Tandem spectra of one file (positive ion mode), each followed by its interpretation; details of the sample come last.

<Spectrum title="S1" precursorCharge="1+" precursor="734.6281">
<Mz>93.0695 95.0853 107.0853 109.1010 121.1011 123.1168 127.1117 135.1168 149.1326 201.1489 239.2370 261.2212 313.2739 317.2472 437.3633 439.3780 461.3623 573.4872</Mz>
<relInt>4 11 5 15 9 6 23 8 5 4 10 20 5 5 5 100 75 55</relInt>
<annotation>"C7H9+" "C7H11+" "C8H11+" "C8H13+" "C9H13+" "C9H15+" "C8H15O+" "C10H15+" "C11H17+" "C11H21O3+" "C16H31O+" "C18H29O+" "C19H37O3+" "C21H33O2+" "C27H49O4+" "C27H51O4+" "C29H49O4+" "C37H65O4+"</annotation>
</Spectrum>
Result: Level 3: TG 42:3 | C45H80O6 | [M+NH4]+. Only the total of carbons and double bonds is known. RT 1494 s.

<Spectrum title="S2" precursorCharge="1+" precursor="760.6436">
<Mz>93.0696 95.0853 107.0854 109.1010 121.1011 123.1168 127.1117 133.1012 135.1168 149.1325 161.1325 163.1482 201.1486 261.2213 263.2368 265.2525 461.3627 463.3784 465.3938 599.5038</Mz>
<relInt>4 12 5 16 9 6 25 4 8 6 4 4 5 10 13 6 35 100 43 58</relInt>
<annotation>"C7H9+" "C7H11+" "C8H11+" "C8H13+" "C9H13+" "C9H15+" "C8H15O+" "C10H13+" "C10H15+" "C11H17+" "C12H17+" "C12H19+" "C11H21O3+" "C18H29O+" "C18H31O+" "C18H33O+" "C29H49O4+" "C29H51O4+" "C29H53O4+" "C39H67O4+"</annotation>
</Spectrum>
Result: triacylglycerol; TG 44:4; C47H82O6; [M+NH4]+. Sum composition; the individual chains are not resolved. RT 1497 s.

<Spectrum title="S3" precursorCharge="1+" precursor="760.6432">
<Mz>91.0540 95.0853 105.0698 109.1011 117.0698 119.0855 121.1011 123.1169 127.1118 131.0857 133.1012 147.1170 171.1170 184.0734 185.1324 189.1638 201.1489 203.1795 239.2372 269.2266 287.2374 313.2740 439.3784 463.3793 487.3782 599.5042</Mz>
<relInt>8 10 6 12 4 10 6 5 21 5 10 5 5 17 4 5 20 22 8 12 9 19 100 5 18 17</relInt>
<annotation>"C7H7+" "C7H11+" "C8H9+" "C8H13+" "C9H9+" "C9H11+" "C9H13+" "C9H15+" "C8H15O+" "C10H11+" "C10H13+" "C11H15+" "C13H15+" "" "C14H17+" "C14H21+" "C11H21O3+" "C15H23+" "C16H31O+" "C20H29+" "C20H31O+" "C19H37O3+" "C27H51O4+" "C29H51O4+" "C31H51O4+" "C39H67O4+"</annotation>
</Spectrum>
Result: [M+NH4]+ of TG 44:4, C47H82O6 (rule-based lipid annotation). Sum composition; the individual chains are not resolved. RT 1518 s.

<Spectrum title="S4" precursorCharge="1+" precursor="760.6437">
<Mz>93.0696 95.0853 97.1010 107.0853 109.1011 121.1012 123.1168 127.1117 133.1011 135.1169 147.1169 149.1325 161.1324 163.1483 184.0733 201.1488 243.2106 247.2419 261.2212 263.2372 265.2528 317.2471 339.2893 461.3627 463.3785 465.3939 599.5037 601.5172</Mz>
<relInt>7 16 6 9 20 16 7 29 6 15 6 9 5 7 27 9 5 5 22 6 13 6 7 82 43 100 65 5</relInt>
<annotation>"C7H9+" "C7H11+" "C7H13+" "C8H11+" "C8H13+" "C9H13+" "C9H15+" "C8H15O+" "C10H13+" "C10H15+" "C11H15+" "C11H17+" "C12H17+" "C12H19+" "" "C11H21O3+" "C18H27+" "C18H31+" "C18H29O+" "C18H31O+" "C18H33O+" "C21H33O2+" "C21H39O3+" "C29H49O4+" "C29H51O4+" "C29H53O4+" "C39H67O4+" "C39H69O4+"</annotation>
</Spectrum>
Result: [M+NH4]+ of TG 44:4, C47H82O6 (rule-based lipid annotation). RT 1506 s.

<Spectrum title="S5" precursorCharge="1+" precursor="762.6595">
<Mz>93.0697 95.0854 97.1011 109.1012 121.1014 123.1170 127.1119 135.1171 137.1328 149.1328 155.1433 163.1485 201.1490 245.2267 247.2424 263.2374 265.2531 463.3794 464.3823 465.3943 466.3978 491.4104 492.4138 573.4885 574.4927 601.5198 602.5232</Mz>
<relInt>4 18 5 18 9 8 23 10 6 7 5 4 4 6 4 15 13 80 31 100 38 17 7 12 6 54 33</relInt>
<annotation>"C7H9+" "C7H11+" "C7H13+" "C8H13+" "C9H13+" "C9H15+" "C8H15O+" "C10H15+" "C10H17+" "C11H17+" "C10H19O+" "C12H19+" "C11H21O3+" "C18H29+" "C18H31+" "C18H31O+" "C18H33O+" "C29H51O4+" "" "C29H53O4+" "" "C31H55O4+" "" "C37H65O4+" "" "C39H69O4+" ""</annotation>
</Spectrum>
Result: Level 3: TG 44:3 | C47H84O6 | [M+NH4]+. RT 1525 s.

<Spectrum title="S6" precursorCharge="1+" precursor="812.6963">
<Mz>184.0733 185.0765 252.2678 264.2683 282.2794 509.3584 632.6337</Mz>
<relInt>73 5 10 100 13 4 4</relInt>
<annotation>"" "" "C17H34N+" "C18H34N+" "C18H36NO+" "" "C42H82NO2+"</annotation>
</Spectrum>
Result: Fragments are those of a hexosylceramide. Mass fits HexCer 18:1;O2/24:0, C48H93NO8, as [M+H]+. RT 1468 s.

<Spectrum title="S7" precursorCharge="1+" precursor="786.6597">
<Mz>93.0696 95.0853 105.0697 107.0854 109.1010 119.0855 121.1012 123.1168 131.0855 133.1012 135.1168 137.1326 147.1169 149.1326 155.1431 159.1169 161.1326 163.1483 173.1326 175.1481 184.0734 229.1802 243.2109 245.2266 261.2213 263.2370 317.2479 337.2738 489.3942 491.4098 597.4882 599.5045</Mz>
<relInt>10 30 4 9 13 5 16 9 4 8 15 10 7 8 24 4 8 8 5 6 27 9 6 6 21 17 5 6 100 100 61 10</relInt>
<annotation>"C7H9+" "C7H11+" "C8H9+" "C8H11+" "C8H13+" "C9H11+" "C9H13+" "C9H15+" "C10H11+" "C10H13+" "C10H15+" "C10H17+" "C11H15+" "C11H17+" "C10H19O+" "C12H15+" "C12H17+" "C12H19+" "C13H17+" "C13H19+" "" "C13H25O3+" "C18H27+" "C18H29+" "C18H29O+" "C18H31O+" "C21H33O2+" "C21H37O3+" "C31H53O4+" "C31H55O4+" "C39H65O4+" "C39H67O4+"</annotation>
</Spectrum>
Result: Level 3: TG 46:5 | C49H84O6 | [M+NH4]+. RT 1509 s.

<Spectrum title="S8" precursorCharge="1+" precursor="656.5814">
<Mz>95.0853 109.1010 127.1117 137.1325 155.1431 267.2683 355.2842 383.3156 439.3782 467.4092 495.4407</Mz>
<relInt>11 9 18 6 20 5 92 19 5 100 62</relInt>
<annotation>"C7H11+" "C8H13+" "C8H15O+" "C10H17+" "C10H19O+" "C18H35O+" "C21H39O4+" "C23H43O4+" "C27H51O4+" "C29H55O4+" "C31H59O4+"</annotation>
</Spectrum>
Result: [M+NH4]+ of TG 36:0, C39H74O6 (rule-based lipid annotation). RT 1474 s.

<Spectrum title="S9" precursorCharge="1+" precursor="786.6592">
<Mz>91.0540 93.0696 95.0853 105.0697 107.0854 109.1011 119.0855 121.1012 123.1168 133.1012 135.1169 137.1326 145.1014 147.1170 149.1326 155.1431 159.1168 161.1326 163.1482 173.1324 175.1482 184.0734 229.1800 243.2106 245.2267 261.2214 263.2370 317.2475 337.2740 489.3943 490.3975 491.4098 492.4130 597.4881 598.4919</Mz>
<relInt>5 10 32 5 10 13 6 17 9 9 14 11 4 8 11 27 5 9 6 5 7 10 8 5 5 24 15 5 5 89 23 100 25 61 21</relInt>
<annotation>"C7H7+" "C7H9+" "C7H11+" "C8H9+" "C8H11+" "C8H13+" "C9H11+" "C9H13+" "C9H15+" "C10H13+" "C10H15+" "C10H17+" "C11H13+" "C11H15+" "C11H17+" "C10H19O+" "C12H15+" "C12H17+" "C12H19+" "C13H17+" "C13H19+" "" "C13H25O3+" "C18H27+" "C18H29+" "C18H29O+" "C18H31O+" "C21H33O2+" "C21H37O3+" "C31H53O4+" "" "C31H55O4+" "" "C39H65O4+" ""</annotation>
</Spectrum>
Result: Lipid: TG 46:5 (C49H84O6, [M+NH4]+). Only the total of carbons and double bonds is known. RT 1499 s.

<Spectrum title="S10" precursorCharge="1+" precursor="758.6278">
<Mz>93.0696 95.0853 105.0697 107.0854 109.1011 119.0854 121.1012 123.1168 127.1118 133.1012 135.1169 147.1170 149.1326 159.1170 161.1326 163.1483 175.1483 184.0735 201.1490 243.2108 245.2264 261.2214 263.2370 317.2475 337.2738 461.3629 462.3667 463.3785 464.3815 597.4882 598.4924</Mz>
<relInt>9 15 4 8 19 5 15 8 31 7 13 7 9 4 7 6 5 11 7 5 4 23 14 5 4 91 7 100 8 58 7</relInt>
<annotation>"C7H9+" "C7H11+" "C8H9+" "C8H11+" "C8H13+" "C9H11+" "C9H13+" "C9H15+" "C8H15O+" "C10H13+" "C10H15+" "C11H15+" "C11H17+" "C12H15+" "C12H17+" "C12H19+" "C13H19+" "" "C11H21O3+" "C18H27+" "C18H29+" "C18H29O+" "C18H31O+" "C21H33O2+" "C21H37O3+" "C29H49O4+" "" "C29H51O4+" "" "C39H65O4+" ""</annotation>
</Spectrum>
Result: [M+NH4]+ of TG 44:5, C47H80O6 (rule-based lipid annotation). RT 1455 s.

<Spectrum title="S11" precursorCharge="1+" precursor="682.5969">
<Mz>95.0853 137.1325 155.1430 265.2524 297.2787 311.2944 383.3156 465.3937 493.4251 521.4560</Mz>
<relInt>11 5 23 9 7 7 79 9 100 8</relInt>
<annotation>"C7H11+" "C10H17+" "C10H19O+" "C18H33O+" "C19H37O2+" "C20H39O2+" "C23H43O4+" "C29H53O4+" "C31H57O4+" "C33H61O4+"</annotation>
</Spectrum>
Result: Lipid: TG 38:1 (C41H76O6, [M+NH4]+). RT 1478 s.

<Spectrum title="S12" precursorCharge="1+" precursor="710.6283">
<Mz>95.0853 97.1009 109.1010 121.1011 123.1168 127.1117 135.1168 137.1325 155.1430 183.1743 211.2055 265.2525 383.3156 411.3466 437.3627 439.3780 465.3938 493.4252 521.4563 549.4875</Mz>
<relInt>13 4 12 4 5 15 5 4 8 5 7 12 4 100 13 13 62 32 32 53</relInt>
<annotation>"C7H11+" "C7H13+" "C8H13+" "C9H13+" "C9H15+" "C8H15O+" "C10H15+" "C10H17+" "C10H19O+" "C12H23O+" "C14H27O+" "C18H33O+" "C23H43O4+" "C25H47O4+" "C27H49O4+" "C27H51O4+" "C29H53O4+" "C31H57O4+" "C33H61O4+" "C35H65O4+"</annotation>
</Spectrum>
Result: Lipid: TG 40:1 (C43H80O6, [M+NH4]+). Only the total of carbons and double bonds is known. RT 1520 s.

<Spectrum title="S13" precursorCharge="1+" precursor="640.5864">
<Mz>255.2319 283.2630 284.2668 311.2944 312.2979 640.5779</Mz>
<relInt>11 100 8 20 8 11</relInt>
<annotation>"C16H31O2+" "C18H35O2+" "" "C20H39O2+" "" ""</annotation>
</Spectrum>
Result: Best ion formula, uncertain: C39H78NO5+. RT 1459 s.

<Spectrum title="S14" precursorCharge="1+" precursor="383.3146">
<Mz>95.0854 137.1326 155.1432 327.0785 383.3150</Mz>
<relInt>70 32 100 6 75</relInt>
<annotation>"C7H11+" "C10H17+" "C10H19O+" "" "C23H43O4+ precursor"</annotation>
</Spectrum>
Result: The ion is C23H43O4+. RT 1470 s.

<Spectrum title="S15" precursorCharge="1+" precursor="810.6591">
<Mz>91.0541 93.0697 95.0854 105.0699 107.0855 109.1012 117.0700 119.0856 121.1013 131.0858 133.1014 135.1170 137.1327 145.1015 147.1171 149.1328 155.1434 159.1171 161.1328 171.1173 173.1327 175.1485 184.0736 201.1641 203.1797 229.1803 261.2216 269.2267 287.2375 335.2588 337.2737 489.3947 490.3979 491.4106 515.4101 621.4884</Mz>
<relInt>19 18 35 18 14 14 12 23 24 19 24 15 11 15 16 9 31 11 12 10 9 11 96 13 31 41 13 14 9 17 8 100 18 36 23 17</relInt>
<annotation>"C7H7+" "C7H9+" "C7H11+" "C8H9+" "C8H11+" "C8H13+" "C9H9+" "C9H11+" "C9H13+" "C10H11+" "C10H13+" "C10H15+" "C10H17+" "C11H13+" "C11H15+" "C11H17+" "C10H19O+" "C12H15+" "C12H17+" "C13H15+" "C13H17+" "C13H19+" "" "C15H21+" "C15H23+" "C13H25O3+" "C18H29O+" "C20H29+" "C20H31O+" "C21H35O3+" "C21H37O3+" "C31H53O4+" "" "C31H55O4+" "C33H55O4+" "C41H65O4+"</annotation>
</Spectrum>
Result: Lipid: TG 48:7 (C51H84O6, [M+NH4]+). Sum composition; the individual chains are not resolved. RT 1490 s.

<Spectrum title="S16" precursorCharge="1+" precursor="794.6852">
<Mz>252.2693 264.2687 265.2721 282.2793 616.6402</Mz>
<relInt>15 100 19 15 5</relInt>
<annotation>"C17H34N+" "C18H34N+" "" "C18H36NO+" "C42H82NO+"</annotation>
</Spectrum>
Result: Likely formula C48H93NO8 ([M+H-H2O]+, ion C48H92NO7+). Likely class: Sphingolipids. RT 1465 s.

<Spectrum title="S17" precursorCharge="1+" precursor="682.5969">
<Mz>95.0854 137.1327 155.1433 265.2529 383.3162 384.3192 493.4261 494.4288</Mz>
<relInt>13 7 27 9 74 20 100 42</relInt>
<annotation>"C7H11+" "C10H17+" "C10H19O+" "C18H33O+" "C23H43O4+" "" "C31H57O4+" ""</annotation>
</Spectrum>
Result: Lipid: TG 38:1 (C41H76O6, [M+NH4]+). Sum composition; the individual chains are not resolved. RT 1467 s.

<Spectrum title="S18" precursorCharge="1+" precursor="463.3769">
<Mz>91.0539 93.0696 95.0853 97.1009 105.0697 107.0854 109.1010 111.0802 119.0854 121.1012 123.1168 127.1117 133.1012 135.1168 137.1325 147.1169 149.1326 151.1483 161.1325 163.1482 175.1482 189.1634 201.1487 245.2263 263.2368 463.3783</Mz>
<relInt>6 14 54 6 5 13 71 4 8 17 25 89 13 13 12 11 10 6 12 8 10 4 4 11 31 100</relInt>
<annotation>"C7H7+" "C7H9+" "C7H11+" "C7H13+" "C8H9+" "C8H11+" "C8H13+" "C7H11O+" "C9H11+" "C9H13+" "C9H15+" "C8H15O+" "C10H13+" "C10H15+" "C10H17+" "C11H15+" "C11H17+" "C11H19+" "C12H17+" "C12H19+" "C13H19+" "C14H21+" "C11H21O3+" "C18H29+" "C18H31O+" "C29H51O4+ precursor"</annotation>
</Spectrum>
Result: The ion is C29H51O4+. Likely class: Glycerolipids. RT 1493 s.

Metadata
Source: Homo sapiens
Acquired on: LTQ Velos ETD
Clinical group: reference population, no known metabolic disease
Material: blood plasma
Method: LC-MS/MS lipidomics positive mode
Dataset: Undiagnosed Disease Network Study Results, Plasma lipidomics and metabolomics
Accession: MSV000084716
